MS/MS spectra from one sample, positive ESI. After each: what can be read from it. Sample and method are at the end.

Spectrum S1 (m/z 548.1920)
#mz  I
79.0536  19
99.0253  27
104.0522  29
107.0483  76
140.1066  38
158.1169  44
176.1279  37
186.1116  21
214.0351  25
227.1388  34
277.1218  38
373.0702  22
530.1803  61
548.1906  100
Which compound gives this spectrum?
C23H38N3O6S3+; most likely C23H37N3O6S3 as [M+H]+. No structure assigned. (p = 0.98). RT = 493 s.
Peak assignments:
  m/z 79.0536 C6H7+
  m/z 99.0253 C5H7S+
  m/z 104.0522 C4H10NS+
  m/z 107.0483 C7H7O+
  m/z 140.1066 C8H14NO+
  m/z 158.1169 C8H16NO2+
  m/z 176.1279 C8H18NO3+
  m/z 186.1116 C9H16NO3+
  m/z 214.0351 C9H12NOS2+
  m/z 227.1388 C11H19N2O3+
  m/z 373.0702 C15H21N2O3S3+
  m/z 530.1803 C23H36N3O5S3+ (H2O lost)
  m/z 548.1906 C23H38N3O6S3+ precursor

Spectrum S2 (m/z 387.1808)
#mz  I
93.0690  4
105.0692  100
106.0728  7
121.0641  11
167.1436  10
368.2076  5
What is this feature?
C22H27O6+; most likely C22H26O6 as [M+H]+. No structure assigned. (p = 0.91). RT = 541 s.
Ranked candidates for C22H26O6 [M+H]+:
  Cc1ccc(C2OC3COC(c4ccc(C)cc4)OC3C(C(O)CO)O2)cc1 0.51
  Cc1ccc(C2OCC(C3OC(c4ccc(C)cc4)OC3C(O)CO)O2)cc1 0.05
  Cc1ccc(C2OCC(C(O)C(O)C3COC(c4ccc(C)cc4)O3)O2)cc1 0.04
  not listed 0.40
Peak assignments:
  m/z 93.0690 C7H9+
  m/z 105.0692 C8H9+
  m/z 121.0641 C8H9O+
  m/z 167.1436 C11H19O+

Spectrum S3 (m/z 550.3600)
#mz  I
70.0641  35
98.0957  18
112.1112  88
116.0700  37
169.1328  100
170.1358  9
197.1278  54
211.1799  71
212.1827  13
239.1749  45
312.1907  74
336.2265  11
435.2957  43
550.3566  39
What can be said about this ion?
C28H48N5O6+; most likely C28H47N5O6 as [M+H]+. No structure assigned. Class: Carboxylic acids and derivatives. (p = 0.96). RT = 367 s.
Peak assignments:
  m/z 70.0641 C4H8N+
  m/z 98.0957 C6H12N+
  m/z 112.1112 C7H14N+
  m/z 116.0700 C5H10NO2+
  m/z 169.1328 C9H17N2O+
  m/z 197.1278 C10H17N2O2+
  m/z 211.1799 C12H23N2O+
  m/z 239.1749 C13H23N2O2+
  m/z 312.1907 C15H26N3O4+
  m/z 336.2265 C18H30N3O3+
  m/z 435.2957 C23H39N4O4+
  m/z 550.3566 C28H48N5O6+ precursor

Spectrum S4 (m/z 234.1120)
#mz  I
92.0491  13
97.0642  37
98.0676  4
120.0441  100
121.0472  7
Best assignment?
C13H16NO3+; most likely C13H15NO3 as [M+H]+. No structure assigned. (p = 0.98). RT = 528 s.
Ranked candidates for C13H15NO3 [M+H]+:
  2-(hex-2-enoylamino)benzoic acid, CCCC=CC(=O)Nc1ccccc1C(=O)O 0.23
  not listed 0.77
Peak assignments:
  m/z 92.0491 C6H6N+
  m/z 97.0642 C6H9O+
  m/z 120.0441 C7H6NO+

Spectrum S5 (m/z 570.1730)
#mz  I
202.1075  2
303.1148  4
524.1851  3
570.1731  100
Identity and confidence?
C23H37N3NaO6S3+; most likely C23H37N3O6S3 as [M+Na]+. No structure assigned. This ion alone may not settle the call. (p = 0.91). RT = 491 s.
Peak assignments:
  m/z 202.1075 C9H16NO4+
  m/z 524.1851 C22H35N3NaO6S2+ (CH2S lost)
  m/z 570.1731 C23H37N3NaO6S3+ precursor

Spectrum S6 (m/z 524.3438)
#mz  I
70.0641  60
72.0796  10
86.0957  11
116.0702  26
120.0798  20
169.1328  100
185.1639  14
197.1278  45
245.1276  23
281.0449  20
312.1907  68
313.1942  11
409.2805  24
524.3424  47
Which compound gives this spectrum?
C26H46N5O6+; most likely C26H45N5O6 as [M+H]+. No structure assigned. (p = 0.96). RT = 358 s.
Ranked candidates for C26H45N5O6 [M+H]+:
  CC(C)CC(NC(=O)C(N)C(C)C)C(=O)N1CCCC1C(=O)NC(C(=O)N1CCCC1C(=O)O)C(C)C 0.58
  CCC(C)C(NC(=O)C(N)C(C)C)C(=O)N1CCCC1C(=O)NC(C(=O)N1CCCC1C(=O)O)C(C)C (in silico) 0.03
  not listed 0.39
Peak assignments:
  m/z 70.0641 C4H8N+
  m/z 72.0796 C4H10N+
  m/z 86.0957 C5H12N+
  m/z 116.0702 C5H10NO2+
  m/z 120.0798 C8H10N+
  m/z 169.1328 C9H17N2O+
  m/z 185.1639 C10H21N2O+
  m/z 197.1278 C10H17N2O2+
  m/z 245.1276 C14H17N2O2+
  m/z 312.1907 C15H26N3O4+
  m/z 409.2805 C21H37N4O4+
  m/z 524.3424 C26H46N5O6+ precursor

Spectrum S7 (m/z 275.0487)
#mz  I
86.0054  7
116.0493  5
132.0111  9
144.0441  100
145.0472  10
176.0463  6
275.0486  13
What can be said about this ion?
C13H11N2O3S+; most likely C13H10N2O3S as [M+H]+. No structure assigned. (p = 0.98). RT = 416 s.
Ranked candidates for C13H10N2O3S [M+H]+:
  Indolokine A4, O=C(C1=NC(C(=O)O)CS1)c1c[nH]c2ccccc12 0.49
  not listed 0.51
Peak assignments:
  m/z 86.0054 C3H4NS+
  m/z 116.0493 C8H6N+
  m/z 132.0111 C4H6NO2S+
  m/z 144.0441 C9H6NO+
  m/z 275.0486 C13H11N2O3S+ precursor

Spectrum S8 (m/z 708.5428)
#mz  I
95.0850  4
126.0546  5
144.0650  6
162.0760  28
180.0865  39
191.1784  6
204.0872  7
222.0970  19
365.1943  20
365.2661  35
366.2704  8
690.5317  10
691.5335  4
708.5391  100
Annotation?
C41H73NO8, [M+H]+: Bacteriohopanetetrol carbapseudopentose ether or an isomer (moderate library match). CC(CCC(O)C(O)C(O)COC1C(N)C(O)C(O)C1(O)CO)C1CCC2(C)C1CCC1(C)C2CCC2C3(C)CCCC(C)(C)C3CCC21C. RT = 864 s.
Peak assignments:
  m/z 95.0850 C7H11+
  m/z 126.0546 C6H8NO2+
  m/z 144.0650 C6H10NO3+
  m/z 162.0760 C6H12NO4+
  m/z 180.0865 C6H14NO5+
  m/z 191.1784 C14H23+
  m/z 222.0970 C8H16NO6+
  m/z 708.5391 C41H74NO8+ precursor

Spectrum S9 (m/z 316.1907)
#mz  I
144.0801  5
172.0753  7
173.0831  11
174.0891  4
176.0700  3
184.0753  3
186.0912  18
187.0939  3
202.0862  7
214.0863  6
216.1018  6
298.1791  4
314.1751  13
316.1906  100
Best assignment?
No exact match. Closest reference: a known compound, CCCCCCCCCc1c(C)c(O)c2ccccc2[n+]1[O-] ([M+H]+ 302.2115), shifted by +13.9793 (+O -H2). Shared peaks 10, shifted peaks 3. Ion C19H26NO3+, neutral C19H25NO3. Treat the relationship as a lead only. RT = 551 s.
Peak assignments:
  m/z 144.0801 C10H10N+
  m/z 172.0753 C11H10NO+
  m/z 173.0831 C11H11NO+•
  m/z 176.0700 C10H10NO2+
  m/z 184.0753 C12H10NO+
  m/z 186.0912 C12H12NO+
  m/z 202.0862 C12H12NO2+
  m/z 214.0863 C13H12NO2+
  m/z 298.1791 C19H24NO2+ (H2O lost)
  m/z 316.1906 C19H26NO3+ precursor

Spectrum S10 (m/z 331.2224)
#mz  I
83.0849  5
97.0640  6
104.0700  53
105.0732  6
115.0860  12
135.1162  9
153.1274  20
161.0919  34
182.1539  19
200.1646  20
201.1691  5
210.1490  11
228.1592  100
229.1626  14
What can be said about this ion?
Ion formula probably C16H31N2O5+. (p = 0.69). RT = 462 s.
Ranked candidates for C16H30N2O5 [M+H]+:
  CCCCCCCC(O)CC(=O)NCC(=O)NC(CC)C(=O)O (in silico) 0.12
  not listed 0.88
Peak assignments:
  m/z 83.0849 C6H11+
  m/z 97.0640 C6H9O+
  m/z 104.0700 C4H10NO2+
  m/z 115.0860 C5H11N2O+
  m/z 135.1162 C10H15+
  m/z 153.1274 C10H17O+
  m/z 161.0919 C6H13N2O3+
  m/z 182.1539 C11H20NO+
  m/z 200.1646 C11H22NO2+
  m/z 210.1490 C12H20NO2+
  m/z 228.1592 C12H22NO3+

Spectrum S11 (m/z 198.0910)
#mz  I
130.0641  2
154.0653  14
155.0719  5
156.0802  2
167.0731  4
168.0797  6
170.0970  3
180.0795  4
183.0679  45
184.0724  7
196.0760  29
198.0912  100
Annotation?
The ion is C13H12NO+. (p = 1.00). RT = 658 s.
Peak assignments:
  m/z 130.0641 C9H8N+ (C4H4O lost)
  m/z 154.0653 C11H8N+ (C2H4O lost)
  m/z 155.0719 C11H9N+•
  m/z 156.0802 C11H10N+ (C2H2O lost)
  m/z 168.0797 C12H10N+ (CH2O lost)
  m/z 180.0795 C13H10N+ (H2O lost)
  m/z 183.0679 C12H9NO+•
  m/z 198.0912 C13H12NO+ precursor

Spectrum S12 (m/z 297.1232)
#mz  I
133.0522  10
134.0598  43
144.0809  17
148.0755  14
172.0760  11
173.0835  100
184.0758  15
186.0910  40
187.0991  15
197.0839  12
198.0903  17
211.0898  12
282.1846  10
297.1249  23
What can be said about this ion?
Formula C17H16N2O3 ([M+H]+), rings plus double bonds: 11. No structure assigned. RT = 548 s.
Peak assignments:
  m/z 134.0598 C8H8NO+
  m/z 144.0809 C10H10N+
  m/z 148.0755 C9H10NO+
  m/z 172.0760 C11H10NO+
  m/z 173.0835 C11H11NO+•
  m/z 184.0758 C12H10NO+
  m/z 186.0910 C12H12NO+
  m/z 187.0991 C12H13NO+•
  m/z 197.0839 C13H11NO+•
  m/z 198.0903 C13H12NO+ (C4H5NO2 lost)
  m/z 297.1249 C17H17N2O3+ precursor

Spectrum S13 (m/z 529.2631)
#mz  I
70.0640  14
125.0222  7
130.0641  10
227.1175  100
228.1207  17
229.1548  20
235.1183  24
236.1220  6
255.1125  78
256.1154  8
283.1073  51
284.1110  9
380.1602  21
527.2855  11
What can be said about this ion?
Unknown. RT = 427 s

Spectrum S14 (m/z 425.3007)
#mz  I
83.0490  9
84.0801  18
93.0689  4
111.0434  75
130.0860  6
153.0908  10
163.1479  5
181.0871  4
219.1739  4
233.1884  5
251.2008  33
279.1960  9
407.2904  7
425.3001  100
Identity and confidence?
Ion formula probably C23H41N2O5+. (p = 0.66). RT = 529 s.
Peak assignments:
  m/z 83.0490 C5H7O+
  m/z 84.0801 C5H10N+
  m/z 93.0689 C7H9+
  m/z 111.0434 C6H7O2+
  m/z 130.0860 C6H12NO2+
  m/z 153.0908 C9H13O2+
  m/z 163.1479 C12H19+
  m/z 219.1739 C15H23O+
  m/z 233.1884 C16H25O+
  m/z 251.2008 C16H27O2+
  m/z 407.2904 C23H39N2O4+ (H2O lost)
  m/z 425.3001 C23H41N2O5+ precursor

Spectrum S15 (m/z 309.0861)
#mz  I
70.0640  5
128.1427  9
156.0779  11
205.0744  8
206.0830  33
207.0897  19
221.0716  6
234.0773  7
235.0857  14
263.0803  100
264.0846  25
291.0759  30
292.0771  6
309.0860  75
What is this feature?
C17H13N2O4+; most likely C17H12N2O4 as [M+H]+. No structure assigned. Class: Harmala alkaloids. (p = 0.99). RT = 384 s.
Ranked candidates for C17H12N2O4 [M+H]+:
  Flazin, O=C(O)c1cc2c([nH]c3ccccc32)c(-c2ccc(CO)o2)n1 0.47
  Chaetominedione, O=c1[nH]c(=O)c(-c2ccc(CO)o2)c2[nH]c3ccccc3cc1-2 0.10
  O=C(O)c1cccc2[nH]c(C=Cc3ccc4c(c3)OOC4)nc12 0.08
  O=C1c2ncccc2-c2[nH]c(=O)c3cc(CO)c(CO)cc3c21 0.03
  not listed 0.32
Peak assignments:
  m/z 206.0830 C14H10N2+•
  m/z 235.0857 C15H11N2O+ (C2H2O3 lost)
  m/z 263.0803 C16H11N2O2+ (CH2O2 lost)
  m/z 291.0759 C17H11N2O3+ (H2O lost)
  m/z 309.0860 C17H13N2O4+ precursor

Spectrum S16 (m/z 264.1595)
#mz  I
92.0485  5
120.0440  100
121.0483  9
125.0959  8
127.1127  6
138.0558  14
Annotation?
C15H22NO3+; most likely C15H21NO3 as [M+H]+. No structure assigned. (p = 0.98). RT = 671 s.
Ranked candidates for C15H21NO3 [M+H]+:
  N-octanoylanthranilic acid, CCCCCCCC(=O)Nc1ccccc1C(=O)O 0.35
  octanoyl 2-aminobenzoate, CCCCCCCC(=O)OC(=O)c1ccccc1N 0.07
  not listed 0.58
Peak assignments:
  m/z 92.0485 C6H6N+
  m/z 120.0440 C7H6NO+
  m/z 125.0959 C8H13O+

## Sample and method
Source: Burkholderia thailandensis
Acquired on: impact II
Sample: material: bacterial culture extract; extract: ethyl acetate (100%)
MassIVE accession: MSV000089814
